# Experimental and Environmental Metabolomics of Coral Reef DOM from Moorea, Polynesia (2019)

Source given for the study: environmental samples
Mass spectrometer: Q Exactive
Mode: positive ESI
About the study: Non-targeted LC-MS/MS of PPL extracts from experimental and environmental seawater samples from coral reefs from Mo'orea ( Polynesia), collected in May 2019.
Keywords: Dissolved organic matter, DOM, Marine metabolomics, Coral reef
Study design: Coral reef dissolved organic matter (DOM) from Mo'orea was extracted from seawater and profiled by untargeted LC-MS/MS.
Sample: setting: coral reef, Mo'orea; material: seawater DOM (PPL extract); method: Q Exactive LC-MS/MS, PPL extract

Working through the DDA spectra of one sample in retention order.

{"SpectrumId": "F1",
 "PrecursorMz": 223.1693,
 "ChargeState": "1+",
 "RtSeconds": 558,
 "peakList": [[79.054,106,"C6H7+"],[81.070,319,"C6H9+"],[83.086,71,"C6H11+"],[85.065,158,"C5H9O+"],[91.054,91,"C7H7+"],[93.070,293,"C7H9+"],[95.085,788,"C7H11+"],[97.065,202,"C6H9O+"],[99.080,219,"C6H11O+"],[105.070,257,"C8H9+"],[107.085,435,"C8H11+"],[109.065,48,"C7H9O+"],[109.101,166,"C8H13+"],[111.080,185,"C7H11O+"],[115.075,49,"C6H11O2+"],[119.085,136,"C9H11+"],[121.101,211,"C9H13+"],[123.080,183,"C8H11O+"],[125.096,76,"C8H13O+ loss of C6H10O"],[131.086,297],[133.101,96,"C10H13+ loss of C4H10O2"],[135.080,41,"C9H11O+ loss of C5H12O"],[135.117,61,"C10H15+ loss of C4H8O2"],[137.096,70,"C9H13O+ loss of C5H10O"],[145.101,433,"C11H13+ loss of C3H10O2"],[147.117,230,"C11H15+ loss of C3H8O2"],[149.023,168],[149.096,83,"C10H13O+ loss of C4H10O"],[159.117,200,"C12H15+ loss of C2H8O2"],[161.133,209,"C12H17+ loss of C2H6O2"],[163.112,62,"C11H15O+ loss of C3H8O"],[163.148,88,"C12H19+ loss of C2H4O2"],[177.164,66,"C13H21+ loss of CH2O2"],[187.148,999,"C14H19+ loss of 2 H2O"],[205.159,734,"C14H21O+ loss of H2O"],[223.169,790,"C14H23O2+ precursor"]]}
Composition C14H23O2+; not identified further. (p = 1.00)

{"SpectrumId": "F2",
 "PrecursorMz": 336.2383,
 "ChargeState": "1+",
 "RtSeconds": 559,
 "peakList": [[97.065,293,"C6H9O+"],[99.044,999,"C5H7O2+"],[115.075,107,"C6H11O2+"],[157.086,259,"C8H13O3+"],[163.133,21]]}
C16H34NO6+; most likely C16H30O6 as [M+NH4]+. No structure assigned. (p = 0.85)

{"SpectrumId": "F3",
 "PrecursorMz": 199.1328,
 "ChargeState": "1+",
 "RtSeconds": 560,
 "peakList": [[79.054,10],[81.070,58,"C6H9+"],[83.086,42,"C6H11+"],[85.065,23,"C5H9O+"],[91.054,26,"C7H7+"],[93.070,44,"C7H9+"],[95.049,17,"C6H7O+"],[95.086,41,"C7H11+"],[97.005,9],[97.065,13],[99.044,22,"C5H7O2+"],[99.080,8],[103.075,188,"C5H11O2+ loss of C6H8O"],[107.085,23,"C8H11+ loss of C3H8O3"],[109.065,8],[109.101,356,"C8H13+ loss of C3H6O3"],[111.080,28,"C7H11O+ loss of C4H8O2"],[119.085,38,"C9H11+ loss of C2H8O3"],[121.101,10],[123.020,8],[123.081,14],[125.096,10],[135.080,15,"C9H11O+ loss of C2H8O2"],[135.117,7],[137.096,30,"C9H13O+ loss of C2H6O2"],[139.039,16],[139.076,9],[143.085,11],[155.106,10],[157.101,15],[170.178,8],[171.117,11],[173.117,9],[181.086,8],[181.122,8],[199.133,999,"C11H19O3+ precursor"]]}
Composition C11H19O3+; not identified further. (p = 0.99)

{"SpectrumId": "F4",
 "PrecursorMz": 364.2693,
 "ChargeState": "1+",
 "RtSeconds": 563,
 "peakList": [[79.054,73,"C6H7+"],[81.070,24],[85.065,999,"C5H9O+"],[89.060,39],[91.054,26],[93.070,293,"C7H9+"],[97.065,27],[107.086,288,"C8H11+"],[109.065,132,"C7H9O+"],[111.080,56,"C7H11O+"],[117.070,42,"C9H9+"],[135.080,284,"C9H11O+"],[153.091,691,"C9H13O2+"],[163.133,115,"C8H19O3+"],[171.102,24],[364.264,28]]}
C18H38NO6+; most likely C18H34O6 as [M+NH4]+. No structure assigned. (p = 0.95)

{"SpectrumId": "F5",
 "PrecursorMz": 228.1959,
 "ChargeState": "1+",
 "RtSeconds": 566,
 "peakList": [[79.054,59,"C6H7+"],[81.070,418,"C6H9+"],[83.049,20],[83.086,368,"C6H11+"],[85.065,56,"C5H9O+"],[91.054,61,"C7H7+"],[93.070,132,"C7H9+"],[95.086,999,"C7H11+"],[97.065,90,"C6H9O+"],[97.101,269,"C7H13+"],[99.080,35],[105.070,76,"C8H9+"],[107.086,82,"C8H11+"],[109.101,659,"C8H13+"],[111.080,106,"C7H11O+"],[111.117,44,"C8H15+"],[115.075,29],[119.086,203,"C9H11+"],[121.101,61,"C9H13+"],[123.080,53,"C8H11O+"],[123.117,84,"C9H15+"],[125.096,30],[129.091,34],[133.101,243,"C10H13+ loss of C3H13NO2"],[135.117,71,"C10H15+ loss of C3H11NO2"],[137.096,97],[141.091,21],[147.117,136,"C11H15+ loss of C2H11NO2"],[149.133,78,"C11H17+ loss of C2H9NO2"],[151.112,39],[151.148,114,"C11H19+ loss of C2H7NO2"],[175.148,750,"C13H19+ loss of 2 H2O + NH3"],[193.159,298,"C13H21O+ loss of H2O + NH3"],[210.185,33],[211.169,92,"C13H23O2+ loss of NH3"],[228.196,126,"C13H26NO2+ precursor"]]}
Composition C13H26NO2+; not identified further. Class: Fatty Acyls. (p = 1.00)
